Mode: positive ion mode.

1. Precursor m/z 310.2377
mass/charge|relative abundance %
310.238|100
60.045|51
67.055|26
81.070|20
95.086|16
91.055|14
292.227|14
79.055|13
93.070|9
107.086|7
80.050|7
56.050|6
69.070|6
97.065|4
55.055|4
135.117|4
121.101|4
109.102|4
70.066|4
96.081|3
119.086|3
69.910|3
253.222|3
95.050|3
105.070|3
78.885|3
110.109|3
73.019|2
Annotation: The ion is C18H32NO3+. (p = 0.99). Collision energy 27.5.
Assigned peaks: m/z 55.055 C4H7+; m/z 56.050 C3H6N+; m/z 60.045 C2H6NO+; m/z 67.055 C5H7+; m/z 69.070 C5H9+; m/z 70.066 C4H8N+; m/z 79.055 C6H7+; m/z 80.050 C5H6N+; m/z 81.070 C6H9+; m/z 91.055 C7H7+; m/z 93.070 C7H9+; m/z 95.050 C6H7O+; m/z 95.086 C7H11+; m/z 96.081 C6H10N+; m/z 97.065 C6H9O+; m/z 105.070 C8H9+; m/z 107.086 C8H11+; m/z 109.102 C8H13+; m/z 119.086 C9H11+; m/z 121.101 C9H13+; m/z 135.117 C10H15+; m/z 292.227 C18H30NO2+ (loss of H2O); m/z 310.238 C18H32NO3+ (precursor)

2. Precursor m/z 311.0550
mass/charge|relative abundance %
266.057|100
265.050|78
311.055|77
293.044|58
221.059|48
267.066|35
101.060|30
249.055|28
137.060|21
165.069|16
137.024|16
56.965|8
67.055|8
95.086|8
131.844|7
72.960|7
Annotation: The ion is C17H11O6+. (p = 0.99). Collision energy 27.5.
Assigned peaks: m/z 137.024 C7H5O3+; m/z 165.069 C13H9+; m/z 221.059 C15H9O2+ (loss of C2H2O4); m/z 249.055 C16H9O3+ (loss of CH2O3); m/z 265.050 C16H9O4+ (loss of CH2O2); m/z 266.057 C16H10O4+•; m/z 267.066 C16H11O4+ (loss of CO2); m/z 293.044 C17H9O5+ (loss of H2O); m/z 311.055 C17H11O6+ (precursor)

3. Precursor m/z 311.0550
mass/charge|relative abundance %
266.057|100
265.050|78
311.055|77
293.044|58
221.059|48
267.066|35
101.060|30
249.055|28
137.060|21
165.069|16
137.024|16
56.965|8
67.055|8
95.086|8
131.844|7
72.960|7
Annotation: The ion is C17H11O6+. (p = 0.99). Collision energy 27.5.
Assigned peaks: m/z 137.024 C7H5O3+; m/z 165.069 C13H9+; m/z 221.059 C15H9O2+ (loss of C2H2O4); m/z 249.055 C16H9O3+ (loss of CH2O3); m/z 265.050 C16H9O4+ (loss of CH2O2); m/z 266.057 C16H10O4+•; m/z 267.066 C16H11O4+ (loss of CO2); m/z 293.044 C17H9O5+ (loss of H2O); m/z 311.055 C17H11O6+ (precursor)

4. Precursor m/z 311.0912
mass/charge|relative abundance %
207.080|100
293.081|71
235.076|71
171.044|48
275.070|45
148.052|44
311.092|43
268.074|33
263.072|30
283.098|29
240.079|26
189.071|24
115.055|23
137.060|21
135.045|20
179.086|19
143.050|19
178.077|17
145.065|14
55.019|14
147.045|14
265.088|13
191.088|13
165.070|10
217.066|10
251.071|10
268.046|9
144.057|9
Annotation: Likely formula C18H14O5 ([M+H]+, ion C18H15O5+). (p = 0.84). Collision energy 27.5.
Assigned peaks: m/z 55.019 C3H3O+; m/z 115.055 C9H7+; m/z 135.045 C8H7O2+; m/z 137.060 C8H9O2+; m/z 143.050 C10H7O+; m/z 145.065 C10H9O+; m/z 147.045 C9H7O2+; m/z 148.052 C9H8O2+•; m/z 165.070 C13H9+; m/z 171.044 C11H7O2+; m/z 179.086 C14H11+; m/z 189.071 C15H9+; m/z 207.080 C15H11O+; m/z 235.076 C16H11O2+ (loss of C2H4O3); m/z 251.071 C16H11O3+ (loss of C2H4O2); m/z 263.072 C17H11O3+ (loss of CH4O2); m/z 268.074 C16H12O4+•; m/z 275.070 C18H11O3+ (loss of 2 H2O); m/z 283.098 C17H15O4+ (loss of CO); m/z 293.081 C18H13O4+ (loss of H2O); m/z 311.092 C18H15O5+ (precursor)

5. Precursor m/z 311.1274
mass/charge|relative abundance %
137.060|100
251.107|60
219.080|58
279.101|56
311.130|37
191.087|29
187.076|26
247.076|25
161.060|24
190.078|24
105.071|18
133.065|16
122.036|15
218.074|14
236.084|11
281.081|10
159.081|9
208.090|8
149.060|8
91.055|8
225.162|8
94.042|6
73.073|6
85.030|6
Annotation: The ion is C19H19O4+. (p = 0.99). Collision energy 27.5.
Assigned peaks: m/z 91.055 C7H7+; m/z 105.071 C8H9+; m/z 122.036 C7H6O2+•; m/z 133.065 C9H9O+; m/z 137.060 C8H9O2+; m/z 149.060 C9H9O2+; m/z 159.081 C11H11O+; m/z 161.060 C10H9O2+; m/z 187.076 C12H11O2+; m/z 190.078 C15H10+•; m/z 191.087 C15H11+; m/z 218.074 C16H10O+•; m/z 219.080 C16H11O+ (loss of C3H8O3); m/z 236.084 C16H12O2+•; m/z 247.076 C17H11O2+ (loss of C2H8O2); m/z 251.107 C17H15O2+ (loss of C2H4O2); m/z 279.101 C18H15O3+ (loss of CH4O); m/z 281.081 C17H13O4+ (loss of C2H6); m/z 311.130 C19H19O4+ (precursor)

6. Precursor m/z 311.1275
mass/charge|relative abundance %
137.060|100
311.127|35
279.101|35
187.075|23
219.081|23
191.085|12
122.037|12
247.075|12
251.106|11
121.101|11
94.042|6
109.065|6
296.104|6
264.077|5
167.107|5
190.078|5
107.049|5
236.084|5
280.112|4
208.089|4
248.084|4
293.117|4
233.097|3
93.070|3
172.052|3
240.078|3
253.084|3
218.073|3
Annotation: The ion is C19H19O4+. (p = 1.00). Collision energy 27.5.
Assigned peaks: m/z 107.049 C7H7O+; m/z 109.065 C7H9O+; m/z 121.101 C9H13+; m/z 122.037 C7H6O2+•; m/z 137.060 C8H9O2+; m/z 187.075 C12H11O2+; m/z 191.085 C15H11+; m/z 219.081 C16H11O+ (loss of C3H8O3); m/z 247.075 C17H11O2+ (loss of C2H8O2); m/z 251.106 C17H15O2+ (loss of C2H4O2); m/z 279.101 C18H15O3+ (loss of CH4O); m/z 311.127 C19H19O4+ (precursor)

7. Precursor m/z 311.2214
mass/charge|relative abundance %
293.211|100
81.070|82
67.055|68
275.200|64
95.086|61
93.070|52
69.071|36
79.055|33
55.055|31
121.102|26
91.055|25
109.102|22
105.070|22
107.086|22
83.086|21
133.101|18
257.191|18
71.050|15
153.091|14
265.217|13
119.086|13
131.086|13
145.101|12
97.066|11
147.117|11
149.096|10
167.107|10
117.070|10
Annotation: The ion is C18H31O4+. Class: Fatty Acyls. (p = 1.00). Collision energy 27.5.
Assigned peaks: m/z 55.055 C4H7+; m/z 67.055 C5H7+; m/z 69.071 C5H9+; m/z 71.050 C4H7O+; m/z 79.055 C6H7+; m/z 81.070 C6H9+; m/z 83.086 C6H11+; m/z 91.055 C7H7+; m/z 93.070 C7H9+; m/z 95.086 C7H11+; m/z 97.066 C6H9O+; m/z 105.070 C8H9+; m/z 107.086 C8H11+; m/z 109.102 C8H13+; m/z 117.070 C9H9+; m/z 119.086 C9H11+; m/z 121.102 C9H13+; m/z 131.086 C10H11+; m/z 133.101 C10H13+; m/z 145.101 C11H13+; m/z 147.117 C11H15+; m/z 149.096 C10H13O+; m/z 153.091 C9H13O2+; m/z 167.107 C10H15O2+; m/z 257.191 C18H25O+ (loss of 3 H2O); m/z 265.217 C17H29O2+ (loss of CH2O2); m/z 275.200 C18H27O2+ (loss of 2 H2O); m/z 293.211 C18H29O3+ (loss of H2O)

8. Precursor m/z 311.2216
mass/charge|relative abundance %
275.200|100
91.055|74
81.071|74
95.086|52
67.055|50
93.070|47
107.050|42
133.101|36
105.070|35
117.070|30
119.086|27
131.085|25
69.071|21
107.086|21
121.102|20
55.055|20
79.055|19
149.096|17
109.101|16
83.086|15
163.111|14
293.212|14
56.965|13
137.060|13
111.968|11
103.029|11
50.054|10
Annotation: The ion is C18H31O4+. (p = 1.00). Collision energy 27.5.
Assigned peaks: m/z 55.055 C4H7+; m/z 67.055 C5H7+; m/z 69.071 C5H9+; m/z 79.055 C6H7+; m/z 81.071 C6H9+; m/z 83.086 C6H11+; m/z 91.055 C7H7+; m/z 93.070 C7H9+; m/z 95.086 C7H11+; m/z 105.070 C8H9+; m/z 107.050 C7H7O+; m/z 107.086 C8H11+; m/z 109.101 C8H13+; m/z 117.070 C9H9+; m/z 119.086 C9H11+; m/z 121.102 C9H13+; m/z 131.085 C10H11+; m/z 133.101 C10H13+; m/z 137.060 C8H9O2+; m/z 149.096 C10H13O+; m/z 163.111 C11H15O+; m/z 275.200 C18H27O2+ (loss of 2 H2O); m/z 293.212 C18H29O3+ (loss of H2O)

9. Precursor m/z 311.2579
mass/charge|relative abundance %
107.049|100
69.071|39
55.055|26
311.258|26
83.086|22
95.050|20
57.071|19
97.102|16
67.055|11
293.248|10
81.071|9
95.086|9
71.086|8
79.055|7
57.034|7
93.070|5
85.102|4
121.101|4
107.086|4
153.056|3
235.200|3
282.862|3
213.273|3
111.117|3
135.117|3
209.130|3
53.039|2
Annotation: The ion is C19H35O3+. (p = 1.00). Collision energy 27.5.
Assigned peaks: m/z 55.055 C4H7+; m/z 57.034 C3H5O+; m/z 57.071 C4H9+; m/z 67.055 C5H7+; m/z 69.071 C5H9+; m/z 71.086 C5H11+; m/z 79.055 C6H7+; m/z 81.071 C6H9+; m/z 83.086 C6H11+; m/z 85.102 C6H13+; m/z 93.070 C7H9+; m/z 95.050 C6H7O+; m/z 95.086 C7H11+; m/z 97.102 C7H13+; m/z 107.049 C7H7O+; m/z 107.086 C8H11+; m/z 121.101 C9H13+; m/z 293.248 C19H33O2+ (loss of H2O); m/z 311.258 C19H35O3+ (precursor)

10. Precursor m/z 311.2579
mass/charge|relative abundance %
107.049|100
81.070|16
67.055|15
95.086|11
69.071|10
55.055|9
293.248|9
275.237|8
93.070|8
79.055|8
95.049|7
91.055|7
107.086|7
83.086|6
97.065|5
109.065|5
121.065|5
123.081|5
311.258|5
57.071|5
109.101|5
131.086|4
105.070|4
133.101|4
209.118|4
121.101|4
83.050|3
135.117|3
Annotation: The ion is C19H35O3+. (p = 1.00). Collision energy 27.5.
Assigned peaks: m/z 55.055 C4H7+; m/z 57.071 C4H9+; m/z 67.055 C5H7+; m/z 69.071 C5H9+; m/z 79.055 C6H7+; m/z 81.070 C6H9+; m/z 83.086 C6H11+; m/z 91.055 C7H7+; m/z 93.070 C7H9+; m/z 95.049 C6H7O+; m/z 95.086 C7H11+; m/z 97.065 C6H9O+; m/z 105.070 C8H9+; m/z 107.049 C7H7O+; m/z 107.086 C8H11+; m/z 109.065 C7H9O+; m/z 109.101 C8H13+; m/z 121.065 C8H9O+; m/z 123.081 C8H11O+; m/z 131.086 C10H11+; m/z 133.101 C10H13+; m/z 275.237 C19H31O+ (loss of 2 H2O); m/z 293.248 C19H33O2+ (loss of H2O); m/z 311.258 C19H35O3+ (precursor)

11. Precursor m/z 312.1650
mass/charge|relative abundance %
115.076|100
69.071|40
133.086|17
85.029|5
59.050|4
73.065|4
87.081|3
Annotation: Likely formula C12H22O8 ([M+NH4]+, ion C12H26NO8+). (p = 0.97). Collision energy 27.5.
Assigned peaks: m/z 69.071 C5H9+; m/z 85.029 C4H5O2+; m/z 115.076 C6H11O2+; m/z 133.086 C6H13O3+

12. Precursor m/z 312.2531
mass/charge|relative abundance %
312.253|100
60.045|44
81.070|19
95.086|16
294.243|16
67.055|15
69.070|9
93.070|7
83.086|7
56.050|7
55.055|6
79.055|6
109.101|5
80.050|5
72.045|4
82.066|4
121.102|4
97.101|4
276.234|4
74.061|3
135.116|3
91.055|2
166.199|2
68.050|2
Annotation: The ion is C18H34NO3+. (p = 1.00). Collision energy 27.5.
Assigned peaks: m/z 55.055 C4H7+; m/z 56.050 C3H6N+; m/z 60.045 C2H6NO+; m/z 67.055 C5H7+; m/z 68.050 C4H6N+; m/z 69.070 C5H9+; m/z 72.045 C3H6NO+; m/z 74.061 C3H8NO+; m/z 79.055 C6H7+; m/z 80.050 C5H6N+; m/z 81.070 C6H9+; m/z 82.066 C5H8N+; m/z 83.086 C6H11+; m/z 91.055 C7H7+; m/z 93.070 C7H9+; m/z 95.086 C7H11+; m/z 97.101 C7H13+; m/z 109.101 C8H13+; m/z 121.102 C9H13+; m/z 135.116 C10H15+; m/z 294.243 C18H32NO2+ (loss of H2O); m/z 312.253 C18H34NO3+ (precursor)

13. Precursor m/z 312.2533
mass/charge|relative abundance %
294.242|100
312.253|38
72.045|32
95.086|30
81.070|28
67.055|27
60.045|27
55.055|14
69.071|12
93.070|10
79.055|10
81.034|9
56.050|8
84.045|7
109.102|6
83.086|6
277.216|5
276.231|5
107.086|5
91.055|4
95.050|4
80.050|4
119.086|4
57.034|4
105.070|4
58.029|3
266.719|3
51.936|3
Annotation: The ion is C18H34NO3+. (p = 1.00). Collision energy 27.5.
Assigned peaks: m/z 55.055 C4H7+; m/z 56.050 C3H6N+; m/z 60.045 C2H6NO+; m/z 67.055 C5H7+; m/z 69.071 C5H9+; m/z 72.045 C3H6NO+; m/z 79.055 C6H7+; m/z 80.050 C5H6N+; m/z 81.034 C5H5O+; m/z 81.070 C6H9+; m/z 83.086 C6H11+; m/z 84.045 C4H6NO+; m/z 91.055 C7H7+; m/z 93.070 C7H9+; m/z 95.050 C6H7O+; m/z 95.086 C7H11+; m/z 107.086 C8H11+; m/z 109.102 C8H13+; m/z 119.086 C9H11+; m/z 277.216 C18H29O2+ (loss of H2O + NH3); m/z 294.242 C18H32NO2+ (loss of H2O); m/z 312.253 C18H34NO3+ (precursor)

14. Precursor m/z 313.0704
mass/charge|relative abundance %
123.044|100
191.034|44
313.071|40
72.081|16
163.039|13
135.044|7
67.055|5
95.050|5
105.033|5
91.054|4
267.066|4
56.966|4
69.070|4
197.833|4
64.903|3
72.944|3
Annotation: The ion is C17H13O6+. (p = 0.99). Collision energy 27.5.
Assigned peaks: m/z 67.055 C5H7+; m/z 91.054 C7H7+; m/z 95.050 C6H7O+; m/z 105.033 C7H5O+; m/z 123.044 C7H7O2+; m/z 135.044 C8H7O2+; m/z 163.039 C9H7O3+; m/z 191.034 C10H7O4+; m/z 313.071 C17H13O6+ (precursor)

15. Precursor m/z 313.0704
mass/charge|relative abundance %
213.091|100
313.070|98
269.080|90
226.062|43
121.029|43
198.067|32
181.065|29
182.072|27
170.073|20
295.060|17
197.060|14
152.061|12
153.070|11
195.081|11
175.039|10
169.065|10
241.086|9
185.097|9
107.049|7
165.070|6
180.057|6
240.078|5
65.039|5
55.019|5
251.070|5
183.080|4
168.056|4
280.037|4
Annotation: Likely formula C17H12O6 ([M+H]+, ion C17H13O6+). (p = 0.94). Collision energy 27.5.
Assigned peaks: m/z 55.019 C3H3O+; m/z 65.039 C5H5+; m/z 107.049 C7H7O+; m/z 121.029 C7H5O2+; m/z 152.061 C12H8+•; m/z 153.070 C12H9+; m/z 165.070 C13H9+; m/z 169.065 C12H9O+; m/z 170.073 C12H10O+•; m/z 175.039 C10H7O3+; m/z 181.065 C13H9O+; m/z 182.072 C13H10O+•; m/z 195.081 C14H11O+; m/z 197.060 C13H9O2+; m/z 198.067 C13H10O2+•; m/z 213.091 C14H13O2+ (loss of C3O4); m/z 226.062 C14H10O3+•; m/z 241.086 C15H13O3+ (loss of C2O3); m/z 251.070 C16H11O3+ (loss of CH2O3); m/z 269.080 C16H13O4+ (loss of CO2); m/z 295.060 C17H11O5+ (loss of H2O); m/z 313.070 C17H13O6+ (precursor)

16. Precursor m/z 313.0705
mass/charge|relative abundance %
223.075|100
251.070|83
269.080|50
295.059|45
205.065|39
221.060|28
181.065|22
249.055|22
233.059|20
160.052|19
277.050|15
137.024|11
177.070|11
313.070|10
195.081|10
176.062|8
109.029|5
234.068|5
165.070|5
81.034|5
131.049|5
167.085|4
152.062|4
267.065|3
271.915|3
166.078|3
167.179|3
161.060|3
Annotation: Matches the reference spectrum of 4-(3,4-dihydroxyphenyl)-6,7-dihydroxynaphthalene-2-carboxylic acid. Formula C17H12O6, ion [M+H]+, structure O=C(O)c1cc(-c2ccc(O)c(O)c2)c2cc(O)c(O)cc2c1. Collision energy 27.5.
Assigned peaks: m/z 131.049 C9H7O+; m/z 160.052 C10H8O2+•; m/z 161.060 C10H9O2+; m/z 165.070 C13H9+; m/z 167.085 C13H11+; m/z 177.070 C14H9+; m/z 181.065 C13H9O+; m/z 195.081 C14H11O+; m/z 205.065 C15H9O+; m/z 221.060 C15H9O2+ (loss of C2H4O4); m/z 223.075 C15H11O2+ (loss of C2H2O4); m/z 233.059 C16H9O2+ (loss of CH4O4); m/z 249.055 C16H9O3+ (loss of CH2O2 + H2O); m/z 251.070 C16H11O3+ (loss of CH2O3); m/z 267.065 C16H11O4+ (loss of CH2O2); m/z 269.080 C16H13O4+ (loss of CO2); m/z 277.050 C17H9O4+ (loss of 2 H2O); m/z 313.070 C17H13O6+ (precursor)

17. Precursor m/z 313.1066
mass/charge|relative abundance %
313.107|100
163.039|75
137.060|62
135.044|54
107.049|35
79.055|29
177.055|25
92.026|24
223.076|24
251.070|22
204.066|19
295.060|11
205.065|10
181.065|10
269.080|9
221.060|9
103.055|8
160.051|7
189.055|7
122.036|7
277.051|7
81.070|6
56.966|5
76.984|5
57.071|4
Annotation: The ion is C18H17O5+. (p = 1.00). Collision energy 27.5.
Assigned peaks: m/z 57.071 C4H9+; m/z 79.055 C6H7+; m/z 81.070 C6H9+; m/z 92.026 C6H4O+•; m/z 103.055 C8H7+; m/z 107.049 C7H7O+; m/z 135.044 C8H7O2+; m/z 137.060 C8H9O2+; m/z 163.039 C9H7O3+; m/z 177.055 C10H9O3+; m/z 181.065 C13H9O+; m/z 189.055 C11H9O3+; m/z 205.065 C15H9O+; m/z 221.060 C15H9O2+ (loss of C3H8O3); m/z 223.076 C15H11O2+ (loss of C3H6O3); m/z 251.070 C16H11O3+ (loss of C2H6O2); m/z 269.080 C16H13O4+ (loss of C2H4O); m/z 313.107 C18H17O5+ (precursor)

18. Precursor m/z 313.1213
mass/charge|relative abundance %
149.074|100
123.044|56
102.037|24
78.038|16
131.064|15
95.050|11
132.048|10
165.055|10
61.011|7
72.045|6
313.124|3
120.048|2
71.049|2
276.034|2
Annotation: Likely formula C14H20N2O4S ([M+H]+, ion C14H21N2O4S+). (p = 0.91). Collision energy 27.5.
Assigned peaks: m/z 61.011 C2H5S+; m/z 72.045 C3H6NO+; m/z 78.038 C2H8NS+; m/z 95.050 C6H7O+; m/z 102.037 C4H8NS+; m/z 123.044 C7H7O2+; m/z 131.064 C5H11N2S+; m/z 132.048 C5H10NOS+; m/z 149.074 C5H13N2OS+; m/z 165.055 C9H9O3+; m/z 313.124 C14H21N2O4S+ (precursor)

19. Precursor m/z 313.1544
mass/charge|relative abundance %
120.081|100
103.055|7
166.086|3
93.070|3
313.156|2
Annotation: Phe-Phe, NC(Cc1ccccc1)C(=O)NC(Cc1ccccc1)C(=O)O or a close isomer (C18H20N2O3, [M+H]+). Class: Carboxylic acids and derivatives. (p = 0.96). Collision energy 27.5.
Assigned peaks: m/z 103.055 C8H7+; m/z 120.081 C8H10N+; m/z 313.156 C18H21N2O3+ (precursor)
Possible structures for C18H20N2O3 [M+H]+ (probability): Phe-Phe, NC(Cc1ccccc1)C(=O)NC(Cc1ccccc1)C(=O)O: 0.96; none of these: 0.04

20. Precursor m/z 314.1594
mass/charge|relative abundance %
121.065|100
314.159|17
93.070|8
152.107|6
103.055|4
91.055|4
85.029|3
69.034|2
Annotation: The ion is C15H24NO6+. (p = 0.99). Collision energy 27.5.
Assigned peaks: m/z 93.070 C7H9+; m/z 121.065 C8H9O+; m/z 152.107 C9H14NO+; m/z 314.159 C15H24NO6+ (precursor)

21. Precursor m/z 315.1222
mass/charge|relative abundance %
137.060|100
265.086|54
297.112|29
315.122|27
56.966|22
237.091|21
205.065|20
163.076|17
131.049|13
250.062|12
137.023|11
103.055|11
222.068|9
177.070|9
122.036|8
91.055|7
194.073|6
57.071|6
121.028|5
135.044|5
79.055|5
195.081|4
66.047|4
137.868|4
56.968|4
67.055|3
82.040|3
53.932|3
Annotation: Likely formula C18H18O5 ([M+H]+, ion C18H19O5+). (p = 0.84). Collision energy 27.5.
Assigned peaks: m/z 57.071 C4H9+; m/z 79.055 C6H7+; m/z 91.055 C7H7+; m/z 103.055 C8H7+; m/z 121.028 C7H5O2+; m/z 131.049 C9H7O+; m/z 135.044 C8H7O2+; m/z 137.023 C7H5O3+; m/z 137.060 C8H9O2+; m/z 163.076 C10H11O2+; m/z 177.070 C14H9+; m/z 195.081 C14H11O+; m/z 205.065 C15H9O+; m/z 237.091 C16H13O2+ (loss of C2H6O3); m/z 250.062 C16H10O3+•; m/z 265.086 C17H13O3+ (loss of CH6O2); m/z 297.112 C18H17O4+ (loss of H2O); m/z 315.122 C18H19O5+ (precursor)

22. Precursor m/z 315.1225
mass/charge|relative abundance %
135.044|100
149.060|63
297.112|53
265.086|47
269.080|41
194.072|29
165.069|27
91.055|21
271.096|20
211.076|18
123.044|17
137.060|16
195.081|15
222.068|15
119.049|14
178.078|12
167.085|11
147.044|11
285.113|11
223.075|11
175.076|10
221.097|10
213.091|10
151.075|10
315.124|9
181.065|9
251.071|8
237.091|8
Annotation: Likely formula C18H18O5 ([M+H]+, ion C18H19O5+). (p = 0.84). Collision energy 27.5.
Assigned peaks: m/z 91.055 C7H7+; m/z 119.049 C8H7O+; m/z 123.044 C7H7O2+; m/z 135.044 C8H7O2+; m/z 137.060 C8H9O2+; m/z 147.044 C9H7O2+; m/z 149.060 C9H9O2+; m/z 151.075 C9H11O2+; m/z 165.069 C13H9+; m/z 167.085 C13H11+; m/z 175.076 C11H11O2+; m/z 178.078 C14H10+•; m/z 181.065 C13H9O+; m/z 194.072 C14H10O+•; m/z 195.081 C14H11O+; m/z 211.076 C14H11O2+; m/z 213.091 C14H13O2+; m/z 221.097 C16H13O+ (loss of C2H6O4); m/z 222.068 C15H10O2+•; m/z 223.075 C15H11O2+ (loss of C3H8O3); m/z 237.091 C16H13O2+ (loss of C2H6O3); m/z 251.071 C16H11O3+ (loss of C2H8O2); m/z 265.086 C17H13O3+ (loss of CH6O2); m/z 269.080 C16H13O4+ (loss of C2H6O); m/z 271.096 C16H15O4+ (loss of C2H4O); m/z 285.113 C17H17O4+ (loss of CH2O); m/z 297.112 C18H17O4+ (loss of H2O); m/z 315.124 C18H19O5+ (precursor)

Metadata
Organism listed for the study: Ginkgo biloba
Mass spectrometer: Q Exactive
Project: Reference metabolome of Ginkgo biloba, several tissues, redundant spectra removed
